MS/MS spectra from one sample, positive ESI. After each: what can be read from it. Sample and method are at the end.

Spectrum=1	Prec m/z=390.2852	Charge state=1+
    390.286(11) [C20H40NO6+ (precursor)]
    276.180(4) [C13H26NO5+ (C7H14O lost)]
    204.159(10) [C10H22NO3+ (C10H18O3 lost)]
    104.071(100) [C4H10NO2+]
    86.060(24) [C4H8NO+]
Call: Precursor ion composition C20H40NO6+; no structure assigned. Observed at 231 s.

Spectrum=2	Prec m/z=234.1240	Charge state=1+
    234.124(100) [C12H16N3O2+ (precursor)]
    216.113(88) [C12H14N3O+ (H2O lost)]
    198.102(14) [C12H12N3+ (2 H2O lost)]
    117.947(4)
    86.072(4)
    84.081(4) [C5H10N+ (C7H6N2O2 lost)]
    71.061(4) [C3H7N2+ (C9H9NO2 lost)]
Call: Best ion formula, uncertain: C12H16N3O2+. Confidence 0.76. Observed at 138 s.

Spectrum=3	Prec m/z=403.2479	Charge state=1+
    403.247(100) [C24H35O5+ (precursor)]
    393.159(6)
    385.236(7) [C24H33O4+ (H2O lost)]
    288.135(6) [C17H20O4+•]
    278.175(6)
    277.143(12) [C16H21O4+ (C8H14O lost)]
    275.164(6) [C17H23O3+ (C7H12O2 lost)]
    197.132(7) [C15H17+]
    175.786(6)
    146.127(6)
    145.101(9) [C11H13+]
    107.086(7) [C8H11+]
    93.069(7) [C7H9+]
    92.941(6)
    54.080(4)
Call: Composition C24H35O5+; not identified further. Confidence 0.94. Observed at 265 s.
Candidates for C24H34O5 [M+H]+, with the chance of each: Dehydrocholic acid, CC(CCC(=O)O)C1CCC2C3C(=O)CC4CC(=O)CCC4(C)C3CC(=O)C12C (5%); 3,12,15-Trioxo-5beta-cholan-24-oic Acid, CC(CCC(=O)O)C1CC(=O)C2C3CCC4CC(=O)CCC4(C)C3CC(=O)C12C (4%); CC(CCC(=O)O)C1CCC2C3CC(=O)C4CC(=O)CCC4(C)C3CC(=O)C12C (4%); none of these (87%)

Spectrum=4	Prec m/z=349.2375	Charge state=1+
    349.238(100) [C21H33O4+ (precursor)]
    331.227(11) [C21H31O3+ (H2O lost)]
    313.216(18) [C21H29O2+ (2 H2O lost)]
    301.216(15) [C20H29O2+ (CH4O2 lost)]
    295.206(12) [C21H27O+ (3 H2O lost)]
    283.206(11) [C20H27O+ (CH6O3 lost)]
    277.195(3)
    271.206(4)
    241.194(4)
    185.133(4) [C14H17+ (C7H16O4 lost)]
    173.132(3) [C13H17+ (C8H16O4 lost)]
    171.117(7) [C13H15+ (C8H18O4 lost)]
    161.132(6) [C12H17+ (C9H16O4 lost)]
    159.117(7) [C12H15+ (C9H18O4 lost)]
    157.101(7) [C12H13+ (C9H20O4 lost)]
    147.117(10) [C11H15+]
    145.101(9) [C11H13+]
    143.085(3) [C11H11+]
    135.117(8) [C10H15+]
    133.101(8) [C10H13+]
    131.085(7) [C10H11+]
    121.101(7) [C9H13+]
    109.101(3) [C8H13+]
    107.085(11) [C8H11+]
    105.070(3) [C8H9+]
    95.086(7) [C7H11+]
    93.070(7) [C7H9+]
    81.070(6) [C6H9+]
Call: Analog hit: aphidicolin | CC1(CO)C(O)CCC2(C)C1CCC1CC3CC12CCC3(O)CO | [M+H-H2O]+ | delta +27.9949 | +CO. That gives C21H33O4+. The link is tentative. Observed at 207 s.

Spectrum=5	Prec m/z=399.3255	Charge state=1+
    399.325(100) [C27H43O2+ (precursor)]
    381.314(86) [C27H41O+ (H2O lost)]
    287.236(30) [C20H31O+ (C7H12O lost)]
    273.221(32) [C19H29O+ (C8H14O lost)]
    213.165(27)
    201.164(28) [C15H21+ (C12H22O2 lost)]
    199.149(21) [C15H19+]
    187.148(17) [C14H19+]
    185.134(21)
    175.149(16) [C13H19+]
    173.133(23) [C13H17+]
    171.117(17) [C13H15+]
    161.132(35) [C12H17+]
    159.117(58) [C12H15+]
    149.133(16) [C11H17+]
    147.117(48) [C11H15+]
    145.101(47) [C11H13+]
    135.117(18) [C10H15+]
    133.101(45) [C10H13+]
    121.101(29) [C9H13+]
    119.085(36) [C9H11+]
    109.101(52) [C8H13+]
    107.085(55) [C8H11+]
    105.070(22) [C8H9+]
    95.086(37) [C7H11+]
    93.070(23)
    81.070(46)
    69.070(16)
Call: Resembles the [M+H-2H2O]+ spectrum of Latimerol (CC(CCCC(CO)CO)C1CCC2C3C(O)CC4CC(O)CCC4(C)C3CC(O)C12C, m/z 417.3363); the precursor differs by -H2O. Ion formula C27H43O2+. The scaffold is a hypothesis. Observed at 272 s.

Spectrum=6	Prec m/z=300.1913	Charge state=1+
    300.192(100) [C14H26N3O4+ (precursor)]
    283.166(3) [C14H23N2O4+ (NH3 lost)]
    282.132(4)
    255.170(58) [C13H23N2O3+ (CH3NO lost)]
    252.122(3)
    237.160(9) [C13H21N2O2+ (CH5NO2 lost)]
    200.092(7) [C9H14NO4+ (C5H12N2 lost)]
    199.108(7) [C9H15N2O3+ (C5H11NO lost)]
    171.113(3) [C8H15N2O2+ (C6H11NO2 lost)]
    167.070(7) [C9H11O3+ (C5H15N3O lost)]
    157.097(4) [C7H13N2O2+ (C7H13NO2 lost)]
    152.071(9) [C8H10NO2+ (C6H16N2O2 lost)]
    144.102(4) [C7H14NO2+ (C7H12N2O2 lost)]
    136.075(7) [C8H10NO+ (C6H16N2O3 lost)]
    136.062(8)
    130.086(5) [C6H12NO2+ (C8H14N2O2 lost)]
    128.071(3) [C6H10NO2+ (C8H16N2O2 lost)]
    126.092(3) [C7H12NO+ (C7H14N2O3 lost)]
    121.065(4) [C8H9O+ (C6H17N3O3 lost)]
    116.071(4)
    114.066(13) [C4H8N3O+ (C10H18O3 lost)]
    110.071(8) [C5H8N3+ (C9H18O4 lost)]
    101.060(18) [C5H9O2+ (C9H17N3O2 lost)]
    86.096(3) [C5H12N+]
    84.081(25) [C5H10N+]
    81.034(9) [C5H5O+]
    70.065(19) [C4H8N+]
    55.055(12) [C4H7+]
Call: Best ion formula, uncertain: C14H26N3O4+. This ion alone may not settle the call. Confidence 0.79. Observed at 25 s.

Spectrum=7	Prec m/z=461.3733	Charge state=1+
    461.374(100) [C28H49N2O3+ (precursor)]
    445.351(6)
    444.348(21) [C28H46NO3+ (NH3 lost)]
    380.436(7)
    170.052(6)
    159.116(7)
    150.998(5)
    145.101(7) [C11H13+]
    141.870(5)
    126.091(5) [C7H12NO+]
    109.064(6) [C7H9O+]
    72.081(32) [C4H10N+]
    56.064(5)
Call: Composition C28H49N2O3+; not identified further. Confidence 0.98. Observed at 247 s.

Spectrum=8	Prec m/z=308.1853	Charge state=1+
    308.185(100) [C17H26NO4+ (precursor)]
    290.137(3)
    247.180(3)
    208.133(19) [C12H18NO2+ (C5H8O2 lost)]
    190.123(18) [C12H16NO+ (C5H10O3 lost)]
    182.118(23) [C10H16NO2+ (C7H10O2 lost)]
    136.049(3)
    126.129(2)
    125.152(2)
    122.097(5) [C8H12N+ (C9H14O4 lost)]
    101.060(15) [C5H9O2+]
    61.981(2)
    55.055(8) [C4H7+]
Call: Composition C17H26NO4+; not identified further. Confidence 0.98. Observed at 155 s.

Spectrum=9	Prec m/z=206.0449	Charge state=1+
    206.045(100) [C10H8NO4+ (precursor)]
    178.050(4) [C9H8NO3+ (CO lost)]
    160.040(2) [C9H6NO2+ (CH2O2 lost)]
    144.913(2)
    108.044(13) [C6H6NO+ (C4H2O3 lost)]
    107.050(3) [C7H7O+ (C3HNO3 lost)]
Call: Likely formula C10H7NO4 ([M+H]+, ion C10H8NO4+). Confidence 0.79. Observed at 37 s.
Candidates for C10H7NO4 [M+H]+, with the chance of each: xanthurenic acid, O=C(O)c1cc(O)c2cccc(O)c2n1 (23%); 6-hydroxykynurenic acid, O=C(O)c1cc(=O)c2cc(O)ccc2[nH]1 (6%); (8-hydroxy-4-oxo-1H-quinolin-2-yl) formate, O=COc1cc(=O)c2cccc(O)c2[nH]1 (6%); none of these (65%)

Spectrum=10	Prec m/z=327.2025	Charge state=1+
    133.086(51) [C6H13O3+ (*CCOCCOCCO)]
    119.044(5)
    89.060(100) [C4H9O2+ (*CCOCCO)]
    86.096(9)
    86.061(4)
    80.961(4)
    70.065(9)
Call: heptaethylene glycol, OCCOCCOCCOCCOCCOCCOCCO; C14H30O8, [M+H]+. No standard was run. Confidence 0.97. Observed at 135 s.
Candidates for C14H30O8 [M+H]+, with the chance of each: heptaethylene glycol, OCCOCCOCCOCCOCCOCCOCCO (97%); none of these (3%)

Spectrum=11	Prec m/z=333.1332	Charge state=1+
    299.276(4)
    298.114(5)
    297.111(66)
    279.102(44) [C18H15O3+ (3 H2O lost)]
    261.087(5)
    251.107(8) [C17H15O2+ (CH6O4 lost)]
    208.232(4)
    205.086(18) [C12H13O3+ (C6H8O3 lost)]
    187.076(37) [C12H11O2+ (C6H10O4 lost)]
    182.093(5)
    161.060(21) [C10H9O2+ (C8H12O4 lost)]
    160.061(5)
    150.063(6)
    149.060(100) [C9H9O2+ (C9H12O4 lost)]
    145.065(20) [C10H9O+ (C8H12O5 lost)]
    136.088(5)
    123.044(49) [C7H7O2+]
    92.049(4)
    86.096(4)
    84.081(5)
Call: Composition C18H21O6+; not identified further. Confidence 1.00. Observed at 161 s.

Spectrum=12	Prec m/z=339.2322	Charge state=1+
    339.232(100) [C23H31O2+ (precursor)]
    321.221(48) [C23H29O+ (H2O lost)]
    303.211(9) [C23H27+ (2 H2O lost)]
    283.168(9) [C19H23O2+ (C4H8 lost)]
    277.194(8) [C21H25+ (C2H6O2 lost)]
    271.170(16) [C18H23O2+ (C5H8 lost)]
    258.157(8)
    257.153(93) [C17H21O2+ (C6H10 lost)]
    239.143(10) [C17H19O+ (C6H12O lost)]
    231.138(8) [C15H19O2+ (C8H12 lost)]
    229.121(9) [C15H17O2+ (C8H14 lost)]
    221.133(7) [C17H17+ (C6H14O2 lost)]
    195.118(10) [C15H15+ (C8H16O2 lost)]
    171.117(9) [C13H15+ (C10H16O2 lost)]
    169.102(11) [C13H13+ (C10H18O2 lost)]
    83.085(6) [C6H11+]
    81.070(7) [C6H9+]
Call: Best ion formula, uncertain: C23H31O2+. Confidence 0.87. Observed at 255 s.

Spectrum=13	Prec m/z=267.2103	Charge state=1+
    267.210(100) [C20H27+ (precursor)]
    239.180(3) [C18H23+ (C2H4 lost)]
    225.164(15) [C17H21+ (C3H6 lost)]
    223.148(2) [C17H19+ (C3H8 lost)]
    213.164(9) [C16H21+ (C4H6 lost)]
    212.152(2)
    211.148(35) [C16H19+ (C4H8 lost)]
    199.148(2) [C15H19+ (C5H8 lost)]
    198.136(2)
    197.132(24) [C15H17+ (C5H10 lost)]
    183.117(3) [C14H15+ (C6H12 lost)]
    173.132(6) [C13H17+ (C7H10 lost)]
    171.117(8) [C13H15+ (C7H12 lost)]
    169.101(12) [C13H13+ (C7H14 lost)]
    164.957(2)
    159.117(3) [C12H15+ (C8H12 lost)]
    155.085(11) [C12H11+ (C8H16 lost)]
    143.086(2) [C11H11+ (C9H16 lost)]
    141.070(16) [C11H9+ (C9H18 lost)]
    119.086(2) [C9H11+ (C11H16 lost)]
    109.101(2) [C8H13+ (C12H14 lost)]
    93.070(1)
    83.085(2) [C6H11+ (C14H16 lost)]
    71.908(1)
    69.070(2) [C5H9+ (C15H18 lost)]
Call: Composition C20H27+; not identified further. Confidence 1.00. Observed at 245 s.

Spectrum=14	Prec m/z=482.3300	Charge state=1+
    465.319(4)
    464.315(17)
    446.308(36) [C27H44NO2S+ (2 H2O lost)]
    428.295(4)
    418.331(19) [C26H44NO3+ (CH4OS lost)]
    401.328(9)
    400.321(29) [C26H42NO2+ (CH6O2S lost)]
    383.311(7)
    382.309(24) [C26H40NO+ (CH8O3S lost)]
    339.269(15) [C24H35O+ (C3H13NO3S lost)]
    321.254(5)
    108.048(100) [C3H10NOS+]
    98.060(8) [C5H8NO+]
Call: Likely formula C27H47NO4S ([M+H]+, ion C27H48NO4S+). Class: Steroids and steroid derivatives. Confidence 0.91. Observed at 263 s.
Candidates for C27H47NO4S [M+H]+, with the chance of each: CC(CCC(=O)NCCS(C)=O)C1CCC2C3C(O)CC4CC(O)CCC4(C)C3CCC12C (22%); CC(CCC(=O)NCCS(C)=O)C1CCC2C3CCC4CC(O)CCC4(C)C3CC(O)C12C (11%); CC(CCC(=O)NCCS(C)=O)C1CCC2C3CC(O)C4CC(O)CCC4(C)C3CCC12C (in silico) (6%); none of these (61%)

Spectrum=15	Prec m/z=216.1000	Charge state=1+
    216.102(15)
    198.113(10)
    138.092(6) [C8H12NO+ (C3H3NaO lost)]
    121.065(100) [C8H9O+ (C3H6NNaO lost)]
    96.044(21) [C5H6NO+ (C6H9NaO lost)]
    70.066(3)
Call: Composition C11H15NNaO2+; not identified further. This ion alone may not settle the call. Confidence 0.94. Observed at 41 s.

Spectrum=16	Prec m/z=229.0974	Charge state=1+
    229.098(100) [C13H13N2O2+ (precursor)]
    184.095(5)
    183.092(82) [C12H11N2+ (CH2O2 lost)]
    87.984(3)
    86.097(3)
    70.065(17) [C4H8N+ (C9H5NO2 lost)]
    69.969(3)
Call: Best ion formula, uncertain: C13H13N2O2+. Confidence 0.76. Observed at 137 s.
Candidates for C13H12N2O2 [M+H]+, with the chance of each: CC1=NC(C(=O)O)Cc2c1[nH]c1ccccc21 (32%); none of these (68%)

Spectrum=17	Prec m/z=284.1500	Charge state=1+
    275.246(6)
    267.139(6)
    266.139(100) [C14H20NO4+ (H2O lost)]
    249.088(10)
    248.129(10) [C14H18NO3+ (2 H2O lost)]
    183.112(6)
    163.180(5)
    134.096(24) [C9H12N+ (C5H10O5 lost)]
    121.871(5)
    110.071(7)
    105.070(30) [C8H9+ (C6H13NO5 lost)]
    84.081(7) [C5H10N+]
    80.096(4)
    70.066(10) [C4H8N+]
    50.042(4)
Call: Likely formula C14H21NO5 ([M+H]+, ion C14H22NO5+). Confidence 0.95. Observed at 38 s.
Candidates for C14H21NO5 [M+H]+, with the chance of each: 3,4,5,6-tetrahydroxy-2-(2-phenylethylamino)hexanal, O=CC(NCCc1ccccc1)C(O)C(O)C(O)CO (14%); OCC1OC(O)(CNCCc2ccccc2)C(O)C1O (in silico) (5%); OC1COC(O)(CNCCc2ccccc2)C(O)C1O (in silico) (5%); OCC1(O)OC(CNCCc2ccccc2)C(O)C1O (3%); none of these (73%)

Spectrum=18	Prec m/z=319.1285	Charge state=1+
    319.129(67) [C16H19N2O5+ (precursor)]
    301.117(100) [C16H17N2O4+ (H2O lost)]
    241.097(8) [C14H13N2O2+ (C2H6O3 lost)]
    227.090(8)
    211.087(86) [C13H11N2O+ (C3H8O4 lost)]
    86.096(23) [C5H12N+]
    84.081(7) [C5H10N+]
Call: Likely formula C16H18N2O5 ([M+H]+, ion C16H19N2O5+). Confidence 0.79. Observed at 37 s.
Candidates for C16H18N2O5 [M+H]+, with the chance of each: 1-(9H-pyrido[3,4-b]indol-1-yl)pentane-1,2,3,4,5-pentol, OCC(O)C(O)C(O)C(O)c1nccc2c1[nH]c1ccccc12 (in silico) (11%); OCc1cc2c([nH]c3ccccc32)c(C(O)C(O)C(O)CO)n1 (6%); 1-(1H-perimidin-2-yl)pentane-1,2,3,4,5-pentol, OCC(O)C(O)C(O)C(O)C1=Nc2cccc3cccc(c23)N1 (4%); none of these (79%)

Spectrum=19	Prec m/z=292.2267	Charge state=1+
    292.227(100) [C18H30NO2+ (precursor)]
    273.779(6)
    222.148(7)
    204.138(24) [C13H18NO+ (C5H12O lost)]
    168.102(42) [C9H14NO2+ (C9H16 lost)]
    151.112(20) [C10H15O+ (C8H15NO lost)]
    149.096(5) [C10H13O+ (C8H17NO lost)]
    109.065(5) [C7H9O+ (C11H21NO lost)]
    108.081(10) [C7H10N+ (C11H20O2 lost)]
    95.049(6) [C6H7O+ (C12H23NO lost)]
    67.055(5) [C5H7+]
Call: Composition C18H30NO2+; not identified further. Confidence 0.94. Observed at 224 s.
Candidates for C18H29NO2 [M+H]+, with the chance of each: CCC1CC(CN=CC2C(=O)CC(C)(C)CC2=O)C1(C)C (26%); CC(C)=CC1C(C(=O)N2CCOC3CCCCC32)C1(C)C (7%); none of these (67%)

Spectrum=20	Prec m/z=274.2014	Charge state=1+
    274.201(100) [C14H28NO4+ (precursor)]
    238.180(11) [C14H24NO2+ (2 H2O lost)]
    234.021(2)
    210.186(3) [C13H24NO+ (CH2O2 + H2O lost)]
    174.149(2) [C9H20NO2+ (C5H8O2 lost)]
    156.139(11) [C9H18NO+ (C5H10O3 lost)]
    147.096(2)
    144.011(2)
    112.076(10) [C6H10NO+ (C8H18O3 lost)]
    107.049(3) [C7H7O+ (C7H21NO3 lost)]
    101.060(16) [C5H9O2+ (C9H19NO2 lost)]
    100.076(2) [C5H10NO+ (C9H18O3 lost)]
    84.081(3) [C5H10N+ (C9H18O4 lost)]
    83.049(2) [C5H7O+ (C9H21NO3 lost)]
    55.055(8) [C4H7+]
Call: Composition C14H28NO4+; not identified further. Class: Fatty Acyls. Confidence 1.00. Observed at 164 s.

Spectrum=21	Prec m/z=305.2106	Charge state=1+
    305.211(52) [C19H29O3+ (precursor)]
    288.204(5)
    287.200(100) [C19H27O2+ (H2O lost)]
    269.188(20)
    259.205(6) [C18H27O+ (CH2O2 lost)]
    251.179(5) [C19H23+ (3 H2O lost)]
    245.190(32) [C17H25O+ (C2H4O2 lost)]
    241.195(6) [C18H25+ (CH2O2 + H2O lost)]
    227.180(21) [C17H23+ (C2H6O3 lost)]
    180.102(43)
    177.127(6) [C12H17O+ (C7H12O2 lost)]
    171.117(6) [C13H15+ (C6H14O3 lost)]
    163.112(12) [C11H15O+ (C8H14O2 lost)]
    149.133(14) [C11H17+ (C8H12O3 lost)]
    149.096(5) [C10H13O+ (C9H16O2 lost)]
    147.117(6) [C11H15+ (C8H14O3 lost)]
    135.117(6) [C10H15+ (C9H14O3 lost)]
    133.101(14) [C10H13+ (C9H16O3 lost)]
    123.080(6) [C8H11O+ (C11H18O2 lost)]
    121.101(11) [C9H13+ (C10H16O3 lost)]
    119.085(12) [C9H11+ (C10H18O3 lost)]
    109.101(11) [C8H13+ (C11H16O3 lost)]
    109.065(13) [C7H9O+ (C12H20O2 lost)]
    107.086(11) [C8H11+ (C11H18O3 lost)]
    105.070(11) [C8H9+]
    95.086(17) [C7H11+]
    93.070(6) [C7H9+]
    81.070(10) [C6H9+]
Call: Likely formula C19H28O3 ([M+H]+, ion C19H29O3+). Confidence 0.93. Observed at 253 s.

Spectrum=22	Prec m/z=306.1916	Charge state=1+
    306.193(100) [C14H28NO6+ (precursor)]
    252.159(35) [C14H22NO3+ (3 H2O lost)]
    246.170(68) [C12H24NO4+ (C2H4O2 lost)]
    228.160(75) [C12H22NO3+ (C2H6O3 lost)]
    210.149(29) [C12H20NO2+ (C2H8O4 lost)]
    188.069(6)
    151.815(6)
    140.886(6)
    138.126(6)
    120.885(6)
    70.065(23) [C4H8N+]
    63.899(5)
    62.061(7) [C2H8NO+]
Call: Likely formula C14H27NO6 ([M+H]+, ion C14H28NO6+). Confidence 0.95. Observed at 136 s.

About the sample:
Sample origin: Rattus
Mass spectrometer: Q Exactive
Preparation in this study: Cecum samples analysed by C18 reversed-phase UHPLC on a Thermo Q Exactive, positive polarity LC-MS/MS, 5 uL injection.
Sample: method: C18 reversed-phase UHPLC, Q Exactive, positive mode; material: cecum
Study: SEED - Rat Cecum
Accession: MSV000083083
